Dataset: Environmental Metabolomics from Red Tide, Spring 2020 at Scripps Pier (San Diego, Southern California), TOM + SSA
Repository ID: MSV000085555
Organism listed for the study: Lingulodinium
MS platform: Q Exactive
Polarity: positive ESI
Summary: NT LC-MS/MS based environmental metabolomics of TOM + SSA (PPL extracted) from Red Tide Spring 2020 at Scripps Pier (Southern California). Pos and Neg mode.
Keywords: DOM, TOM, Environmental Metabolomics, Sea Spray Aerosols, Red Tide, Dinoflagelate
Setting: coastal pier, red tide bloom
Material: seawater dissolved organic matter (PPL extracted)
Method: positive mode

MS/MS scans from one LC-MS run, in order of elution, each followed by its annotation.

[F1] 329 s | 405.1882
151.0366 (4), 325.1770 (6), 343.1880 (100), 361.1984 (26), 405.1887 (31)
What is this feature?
C20H30NaO7+; most likely C20H30O7 as [M+Na]+. No structure assigned.
Peaks:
- 151.0366 = C6H8NaO3+
- 325.1770 = C19H26NaO3+ (CH4O4 lost)
- 343.1880 = C19H28NaO4+ (CH2O3 lost)
- 361.1984 = C19H30NaO5+ (CO2 lost)
- 405.1887 = precursor

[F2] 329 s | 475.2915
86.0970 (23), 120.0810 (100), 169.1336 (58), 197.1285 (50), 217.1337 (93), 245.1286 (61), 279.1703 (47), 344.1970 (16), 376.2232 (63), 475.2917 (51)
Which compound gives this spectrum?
C25H39N4O5+; most likely C25H38N4O5 as [M+H]+. No structure assigned. Likely class: Polypeptides.
Peaks:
- 86.0970 = C5H12N+
- 120.0810 = C8H10N+
- 169.1336 = C9H17N2O+
- 197.1285 = C10H17N2O2+
- 217.1337 = C13H17N2O+
- 245.1286 = C14H17N2O2+
- 279.1703 = C15H23N2O3+ (C10H16N2O2 lost)
- 344.1970 = C19H26N3O3+ (C6H13NO2 lost)
- 376.2232 = C20H30N3O4+ (C5H9NO lost)
- 475.2917 = precursor

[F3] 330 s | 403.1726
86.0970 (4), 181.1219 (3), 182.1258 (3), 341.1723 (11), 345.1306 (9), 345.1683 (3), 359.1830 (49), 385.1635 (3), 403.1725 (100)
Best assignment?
C20H28NaO7+; most likely C20H28O7 as [M+Na]+. No structure assigned.
Peaks:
- 181.1219 = C11H17O2+
- 341.1723 = C19H26NaO4+ (CH2O3 lost)
- 345.1306 = C17H22NaO6+ (C3H6O lost)
- 345.1683 = C18H26NaO5+ (C2H2O2 lost)
- 359.1830 = C19H28NaO5+ (CO2 lost)
- 385.1635 = C20H26NaO6+ (H2O lost)
- 403.1725 = precursor

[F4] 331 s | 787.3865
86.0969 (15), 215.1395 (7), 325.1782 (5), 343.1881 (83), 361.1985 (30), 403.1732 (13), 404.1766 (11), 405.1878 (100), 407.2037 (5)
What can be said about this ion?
Unknown.

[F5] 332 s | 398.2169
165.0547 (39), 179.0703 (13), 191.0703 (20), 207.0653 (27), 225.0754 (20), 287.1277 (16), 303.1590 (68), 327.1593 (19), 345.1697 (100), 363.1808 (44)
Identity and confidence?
C20H32NO7+; most likely C20H28O7 as [M+NH4]+. No structure assigned.
Peaks:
- 165.0547 = C9H9O3+
- 179.0703 = C10H11O3+
- 191.0703 = C11H11O3+
- 207.0653 = C11H11O4+ (C9H21NO3 lost)
- 225.0754 = C11H13O5+ (C9H19NO2 lost)
- 287.1277 = C17H19O4+ (C3H13NO3 lost)
- 303.1590 = C18H23O4+ (C2H9NO3 lost)
- 327.1593 = C20H23O4+ (H9NO3 lost)
- 345.1697 = C20H25O5+ (2 H2O + NH3 lost)
- 363.1808 = C20H27O6+ (H2O + NH3 lost)

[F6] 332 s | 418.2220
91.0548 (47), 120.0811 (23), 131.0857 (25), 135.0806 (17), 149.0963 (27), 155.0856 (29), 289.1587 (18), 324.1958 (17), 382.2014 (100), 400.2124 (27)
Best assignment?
Composition C23H32NO6+; not identified further.
Peaks:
- 91.0548 = C7H7+
- 120.0811 = C8H10N+
- 131.0857 = C10H11+
- 135.0806 = C9H11O+
- 149.0963 = C10H13O+
- 155.0856 = C12H11+
- 289.1587 = C21H21O+ (C2H11NO5 lost)
- 324.1958 = C21H26NO2+ (C2H6O4 lost)
- 382.2014 = C23H28NO4+ (2 H2O lost)
- 400.2124 = C23H30NO5+ (H2O lost)

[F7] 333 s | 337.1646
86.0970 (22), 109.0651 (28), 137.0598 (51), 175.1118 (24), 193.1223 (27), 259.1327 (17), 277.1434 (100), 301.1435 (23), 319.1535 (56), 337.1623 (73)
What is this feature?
Not annotated.

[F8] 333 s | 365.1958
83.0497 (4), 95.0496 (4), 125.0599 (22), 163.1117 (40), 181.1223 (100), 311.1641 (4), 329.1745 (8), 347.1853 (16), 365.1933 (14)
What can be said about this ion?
Composition C20H29O6+; not identified further.
Peaks:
- 83.0497 = C5H7O+
- 95.0496 = C6H7O+
- 125.0599 = C7H9O2+
- 163.1117 = C11H15O+
- 181.1223 = C11H17O2+ (C9H12O4 lost)
- 311.1641 = C20H23O3+ (3 H2O lost)
- 329.1745 = C20H25O4+ (2 H2O lost)
- 347.1853 = C20H27O5+ (H2O lost)
- 365.1933 = precursor

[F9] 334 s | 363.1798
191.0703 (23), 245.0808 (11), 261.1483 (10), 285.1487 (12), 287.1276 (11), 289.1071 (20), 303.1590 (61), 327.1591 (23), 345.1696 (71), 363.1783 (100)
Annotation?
No confident match or formula.

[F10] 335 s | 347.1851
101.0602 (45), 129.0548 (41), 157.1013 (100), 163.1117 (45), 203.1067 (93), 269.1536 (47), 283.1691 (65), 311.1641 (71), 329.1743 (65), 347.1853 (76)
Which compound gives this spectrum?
Composition C20H27O5+; not identified further. Possibly an in-source product of F8.
Peaks:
- 101.0602 = C5H9O2+
- 129.0548 = C6H9O3+
- 157.1013 = C12H13+ (C8H14O5 lost)
- 163.1117 = C11H15O+ (C9H12O4 lost)
- 203.1067 = C13H15O2+ (C7H12O3 lost)
- 269.1536 = C18H21O2+ (C2H6O3 lost)
- 283.1691 = C19H23O2+ (CH2O2 + H2O lost)
- 311.1641 = C20H23O3+ (2 H2O lost)
- 329.1743 = C20H25O4+ (H2O lost)
- 347.1853 = precursor

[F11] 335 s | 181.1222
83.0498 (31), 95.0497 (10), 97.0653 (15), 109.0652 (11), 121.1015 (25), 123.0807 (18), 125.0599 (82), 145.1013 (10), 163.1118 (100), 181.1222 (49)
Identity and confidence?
Composition C11H17O2+; not identified further. Possibly an in-source product of F8.
Peaks:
- 83.0498 = C5H7O+ (C6H10O lost)
- 95.0497 = C6H7O+ (C5H10O lost)
- 97.0653 = C6H9O+ (C5H8O lost)
- 109.0652 = C7H9O+ (C4H8O lost)
- 121.1015 = C9H13+ (C2H4O2 lost)
- 123.0807 = C8H11O+ (C3H6O lost)
- 125.0599 = C7H9O2+ (C4H8 lost)
- 145.1013 = C11H13+ (2 H2O lost)
- 163.1118 = C11H15O+ (H2O lost)
- 181.1222 = precursor

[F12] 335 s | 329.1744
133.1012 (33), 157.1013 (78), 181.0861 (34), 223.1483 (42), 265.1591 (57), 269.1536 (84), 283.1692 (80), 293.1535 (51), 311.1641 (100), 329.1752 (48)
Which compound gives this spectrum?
Formula only (level 4): ion C20H25O4+; adduct uncertain. Co-elutes with F10, which gives this ion as a fragment: possibly formed in the source.
Peaks:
- 133.1012 = C10H13+ (C10H12O4 lost)
- 157.1013 = C12H13+ (C8H12O4 lost)
- 181.0861 = C10H13O3+ (C10H12O lost)
- 223.1483 = C17H19+ (C3H6O4 lost)
- 265.1591 = C19H21O+ (CH2O2 + H2O lost)
- 269.1536 = C18H21O2+ (C2H4O2 lost)
- 283.1692 = C19H23O2+ (CH2O2 lost)
- 293.1535 = C20H21O2+ (2 H2O lost)
- 311.1641 = C20H23O3+ (H2O lost)
- 329.1752 = precursor

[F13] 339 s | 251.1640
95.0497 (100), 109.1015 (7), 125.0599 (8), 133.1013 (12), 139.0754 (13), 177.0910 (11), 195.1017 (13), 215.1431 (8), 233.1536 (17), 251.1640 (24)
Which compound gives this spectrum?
Composition C15H23O3+; not identified further.
Peaks:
- 95.0497 = C6H7O+ (C9H16O2 lost)
- 109.1015 = C8H13+ (C7H10O3 lost)
- 125.0599 = C7H9O2+ (C8H14O lost)
- 133.1013 = C10H13+ (C5H10O3 lost)
- 139.0754 = C8H11O2+ (C7H12O lost)
- 177.0910 = C11H13O2+ (C4H10O lost)
- 195.1017 = C11H15O3+ (C4H8 lost)
- 215.1431 = C15H19O+ (2 H2O lost)
- 233.1536 = C15H21O2+ (H2O lost)
- 251.1640 = precursor

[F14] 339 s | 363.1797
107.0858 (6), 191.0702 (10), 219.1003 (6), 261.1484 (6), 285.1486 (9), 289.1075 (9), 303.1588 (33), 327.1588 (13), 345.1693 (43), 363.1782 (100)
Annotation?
No confident match or formula.

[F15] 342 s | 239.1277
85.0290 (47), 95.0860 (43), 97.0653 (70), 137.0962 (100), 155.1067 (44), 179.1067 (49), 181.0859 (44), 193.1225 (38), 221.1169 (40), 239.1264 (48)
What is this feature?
C13H19O4+; most likely C13H18O4 as [M+H]+. No structure assigned.
Peaks:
- 85.0290 = C4H5O2+ (C9H14O2 lost)
- 95.0860 = C7H11+ (C6H8O4 lost)
- 97.0653 = C6H9O+ (C7H10O3 lost)
- 137.0962 = C9H13O+ (C4H6O3 lost)
- 155.1067 = C9H15O2+ (C4H4O2 lost)
- 179.1067 = C11H15O2+ (C2H4O2 lost)
- 181.0859 = C10H13O3+ (C3H6O lost)
- 193.1225 = C12H17O2+ (CH2O2 lost)
- 221.1169 = C13H17O3+ (H2O lost)
- 239.1264 = precursor

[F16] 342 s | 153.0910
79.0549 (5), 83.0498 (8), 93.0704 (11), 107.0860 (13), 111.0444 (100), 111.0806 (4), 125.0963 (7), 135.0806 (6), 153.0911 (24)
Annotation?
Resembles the [M+H]+ spectrum of 2-Methyl-5-(prop-1-en-2-yl)cyclohex-3-enone (C=C(C)C1C=CC(C)C(=O)C1, m/z 151.1117); the precursor differs by +O -CH2. Formula C9H12O2, [M+H]+. The formula is firmer than the structure.
Peaks:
- 83.0498 = C5H7O+ (C4H6O lost)
- 93.0704 = C7H9+ (C2H4O2 lost)
- 107.0860 = C8H11+ (CH2O2 lost)
- 111.0444 = C6H7O2+ (C3H6 lost)
- 111.0806 = C7H11O+ (C2H2O lost)
- 125.0963 = C8H13O+ (CO lost)
- 135.0806 = C9H11O+ (H2O lost)
- 153.0911 = precursor

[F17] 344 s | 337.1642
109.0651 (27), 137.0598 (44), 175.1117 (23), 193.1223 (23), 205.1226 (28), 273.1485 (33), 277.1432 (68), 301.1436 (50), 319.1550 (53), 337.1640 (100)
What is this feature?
Ion C18H25O6+; neutral C18H24O6, RDBE 7; structure open.
Peaks:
- 109.0651 = C7H9O+
- 137.0598 = C8H9O2+
- 175.1117 = C12H15O+ (C6H10O5 lost)
- 193.1223 = C12H17O2+ (C6H8O4 lost)
- 205.1226 = C13H17O2+ (C5H8O4 lost)
- 273.1485 = C17H21O3+ (CH2O2 + H2O lost)
- 277.1432 = C16H21O4+ (C2H4O2 lost)
- 301.1436 = C18H21O4+ (2 H2O lost)
- 319.1550 = C18H23O5+ (H2O lost)
- 337.1640 = precursor

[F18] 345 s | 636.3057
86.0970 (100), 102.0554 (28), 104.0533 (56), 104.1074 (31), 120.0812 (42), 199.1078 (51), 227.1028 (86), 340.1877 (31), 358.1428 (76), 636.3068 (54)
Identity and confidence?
C30H46N5O8S+; most likely C30H45N5O8S as [M+H]+. No structure assigned. Likely class: Polypeptides.
Peaks:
- 86.0970 = C5H12N+
- 102.0554 = C4H8NO2+
- 104.0533 = C4H10NS+
- 104.1074 = C5H14NO+
- 120.0812 = C8H10N+
- 199.1078 = C9H15N2O3+
- 227.1028 = C10H15N2O4+
- 340.1877 = C16H26N3O5+
- 358.1428 = C15H24N3O5S+
- 636.3068 = precursor
Possible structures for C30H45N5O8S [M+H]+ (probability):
- 0.10 CCC(C)C(NC(=O)C(CCC(=O)O)NC(=O)C1CCCN1C(=O)C(N)CCSC)C(=O)NC(Cc1ccccc1)C(=O)O (in silico)
- 0.90 other

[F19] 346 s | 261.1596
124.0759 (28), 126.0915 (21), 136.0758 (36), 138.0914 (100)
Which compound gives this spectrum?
Composition C15H21N2O2+; not identified further.
Peaks:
- 124.0759 = C7H10NO+ (C8H11NO lost)
- 126.0915 = C7H12NO+ (C8H9NO lost)
- 136.0758 = C8H10NO+ (C7H11NO lost)
- 138.0914 = C8H12NO+ (C7H9NO lost)

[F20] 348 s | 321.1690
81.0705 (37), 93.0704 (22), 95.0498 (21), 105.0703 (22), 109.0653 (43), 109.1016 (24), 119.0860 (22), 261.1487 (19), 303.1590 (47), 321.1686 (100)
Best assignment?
Composition C18H25O5+; not identified further.
Peaks:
- 81.0705 = C6H9+
- 93.0704 = C7H9+
- 95.0498 = C6H7O+
- 105.0703 = C8H9+
- 109.0653 = C7H9O+
- 109.1016 = C8H13+
- 119.0860 = C9H11+
- 261.1487 = C16H21O3+ (C2H4O2 lost)
- 303.1590 = C18H23O4+ (H2O lost)
- 321.1686 = precursor

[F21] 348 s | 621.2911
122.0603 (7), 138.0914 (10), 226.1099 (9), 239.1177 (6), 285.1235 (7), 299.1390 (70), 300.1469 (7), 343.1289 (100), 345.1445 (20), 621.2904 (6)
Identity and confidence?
C33H41N4O8+; most likely C33H40N4O8 as [M+H]+. No structure assigned. Likely class: Tetrapyrroles and derivatives.
Peaks:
- 122.0603 = C7H8NO+
- 138.0914 = C8H12NO+
- 239.1177 = C15H15N2O+
- 285.1235 = C16H17N2O3+
- 299.1390 = C17H19N2O3+
- 343.1289 = C18H19N2O5+
- 345.1445 = C18H21N2O5+
- 621.2904 = precursor
Possible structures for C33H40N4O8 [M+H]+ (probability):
- 0.16 C=CC1=C(C)C(=O)NC1(O)Cc1[nH]c(Cc2[nH]c3c(c2C)C(=O)CC3=C2NC(C(=O)O)C(C)C2CCC(=O)O)c(CC)c1CO
- 0.04 C=CC1=C(C)C(=O)NC1(O)Cc1[nH]c(Cc2[nH]c3c(c2C)C(=O)CC3=C2NC(CC(=O)O)C(C)C2CC(=O)O)c(CC)c1CO
- 0.80 other

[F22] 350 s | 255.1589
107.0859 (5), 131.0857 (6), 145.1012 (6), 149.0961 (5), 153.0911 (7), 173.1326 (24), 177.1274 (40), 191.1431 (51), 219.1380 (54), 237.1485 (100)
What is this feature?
C14H23O4+; most likely C14H22O4 as [M+H]+. No structure assigned.
Peaks:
- 107.0859 = C8H11+ (C6H12O4 lost)
- 131.0857 = C10H11+ (C4H12O4 lost)
- 145.1012 = C11H13+ (C3H10O4 lost)
- 149.0961 = C10H13O+ (C4H10O3 lost)
- 153.0911 = C9H13O2+ (C5H10O2 lost)
- 173.1326 = C13H17+ (CH6O4 lost)
- 177.1274 = C12H17O+ (C2H6O3 lost)
- 191.1431 = C13H19O+ (CH2O2 + H2O lost)
- 219.1380 = C14H19O2+ (2 H2O lost)
- 237.1485 = C14H21O3+ (H2O lost)

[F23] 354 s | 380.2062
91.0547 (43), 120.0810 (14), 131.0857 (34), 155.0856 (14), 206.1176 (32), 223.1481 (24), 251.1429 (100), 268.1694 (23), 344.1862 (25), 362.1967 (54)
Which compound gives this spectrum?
C20H30NO6+; most likely C20H29NO6 as [M+H]+. No structure assigned.
Peaks:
- 91.0547 = C7H7+
- 120.0810 = C8H10N+
- 131.0857 = C10H11+
- 155.0856 = C12H11+
- 206.1176 = C12H16NO2+ (C8H14O4 lost)
- 223.1481 = C17H19+ (C3H11NO6 lost)
- 251.1429 = C18H19O+ (C2H11NO5 lost)
- 268.1694 = C18H22NO+ (C2H8O5 lost)
- 344.1862 = C20H26NO4+ (2 H2O lost)
- 362.1967 = C20H28NO5+ (H2O lost)

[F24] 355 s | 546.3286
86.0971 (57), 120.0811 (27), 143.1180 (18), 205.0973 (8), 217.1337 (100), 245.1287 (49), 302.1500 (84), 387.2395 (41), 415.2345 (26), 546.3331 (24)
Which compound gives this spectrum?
C28H44N5O6+; most likely C28H43N5O6 as [M+H]+. No structure assigned.
Peaks:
- 86.0971 = C5H12N+
- 120.0811 = C8H10N+
- 143.1180 = C7H15N2O+
- 205.0973 = C11H13N2O2+
- 217.1337 = C13H17N2O+
- 245.1287 = C14H17N2O2+
- 302.1500 = C16H20N3O3+
- 387.2395 = C21H31N4O3+ (C7H13NO3 lost)
- 415.2345 = C22H31N4O4+ (C6H13NO2 lost)
- 546.3331 = precursor

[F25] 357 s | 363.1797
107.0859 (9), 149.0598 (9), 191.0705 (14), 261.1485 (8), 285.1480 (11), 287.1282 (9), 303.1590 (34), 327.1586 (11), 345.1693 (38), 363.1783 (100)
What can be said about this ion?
No confident match or formula.

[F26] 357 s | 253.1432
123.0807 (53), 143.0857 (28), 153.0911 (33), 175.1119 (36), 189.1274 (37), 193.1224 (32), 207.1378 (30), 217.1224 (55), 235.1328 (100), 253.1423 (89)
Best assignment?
C14H21O4+; most likely C14H20O4 as [M+H]+. No structure assigned.
Peaks:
- 123.0807 = C8H11O+ (C6H10O3 lost)
- 143.0857 = C11H11+ (C3H10O4 lost)
- 153.0911 = C9H13O2+ (C5H8O2 lost)
- 175.1119 = C12H15O+ (C2H6O3 lost)
- 189.1274 = C13H17O+ (CH2O2 + H2O lost)
- 193.1224 = C12H17O2+ (C2H4O2 lost)
- 207.1378 = C13H19O2+ (CH2O2 lost)
- 217.1224 = C14H17O2+ (2 H2O lost)
- 235.1328 = C14H19O3+ (H2O lost)
- 253.1423 = precursor

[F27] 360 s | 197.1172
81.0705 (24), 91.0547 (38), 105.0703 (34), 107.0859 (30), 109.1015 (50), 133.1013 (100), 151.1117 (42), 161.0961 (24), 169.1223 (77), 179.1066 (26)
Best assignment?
Composition C11H17O3+; not identified further.
Peaks:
- 81.0705 = C6H9+ (C5H8O3 lost)
- 91.0547 = C7H7+ (C4H10O3 lost)
- 105.0703 = C8H9+ (C3H8O3 lost)
- 107.0859 = C8H11+ (C3H6O3 lost)
- 109.1015 = C8H13+ (C3H4O3 lost)
- 133.1013 = C10H13+ (CH2O2 + H2O lost)
- 151.1117 = C10H15O+ (CH2O2 lost)
- 161.0961 = C11H13O+ (2 H2O lost)
- 169.1223 = C10H17O2+ (CO lost)
- 179.1066 = C11H15O2+ (H2O lost)

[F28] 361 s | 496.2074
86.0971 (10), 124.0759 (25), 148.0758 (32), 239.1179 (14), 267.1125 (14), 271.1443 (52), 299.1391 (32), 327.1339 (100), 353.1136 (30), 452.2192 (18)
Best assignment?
C26H30N3O7+; most likely C26H29N3O7 as [M+H]+. No structure assigned. Likely class: Tetrapyrroles and derivatives.
Peaks:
- 86.0971 = C5H12N+
- 124.0759 = C7H10NO+
- 148.0758 = C9H10NO+
- 239.1179 = C15H15N2O+
- 267.1125 = C16H15N2O2+
- 271.1443 = C16H19N2O2+
- 299.1391 = C17H19N2O3+ (C9H11NO4 lost)
- 327.1339 = C18H19N2O4+ (C8H11NO3 lost)
- 353.1136 = C19H17N2O5+ (C7H13NO2 lost)
- 452.2192 = C25H30N3O5+ (CO2 lost)

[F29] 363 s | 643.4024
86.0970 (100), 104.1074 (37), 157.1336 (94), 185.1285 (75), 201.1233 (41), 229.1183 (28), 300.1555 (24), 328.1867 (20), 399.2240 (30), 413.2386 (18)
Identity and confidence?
C30H55N6O9+; most likely C30H54N6O9 as [M+H]+. No structure assigned.
Peaks:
- 86.0970 = C5H12N+
- 104.1074 = C5H14NO+
- 157.1336 = C8H17N2O+
- 185.1285 = C9H17N2O2+
- 201.1233 = C9H17N2O3+
- 229.1183 = C10H17N2O4+
- 300.1555 = C13H22N3O5+
- 328.1867 = C15H26N3O5+
- 399.2240 = C18H31N4O6+

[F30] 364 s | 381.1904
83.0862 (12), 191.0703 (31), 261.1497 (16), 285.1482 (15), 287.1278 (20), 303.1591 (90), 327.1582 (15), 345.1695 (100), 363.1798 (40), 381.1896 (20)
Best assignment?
C20H29O7+; most likely C20H28O7 as [M+H]+. No structure assigned.
Peaks:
- 83.0862 = C6H11+
- 191.0703 = C11H11O3+ (C9H18O4 lost)
- 261.1497 = C16H21O3+ (C4H8O4 lost)
- 285.1482 = C18H21O3+ (C2H8O4 lost)
- 287.1278 = C17H19O4+ (C3H10O3 lost)
- 303.1591 = C18H23O4+ (C2H6O3 lost)
- 345.1695 = C20H25O5+ (2 H2O lost)
- 363.1798 = C20H27O6+ (H2O lost)
- 381.1896 = precursor
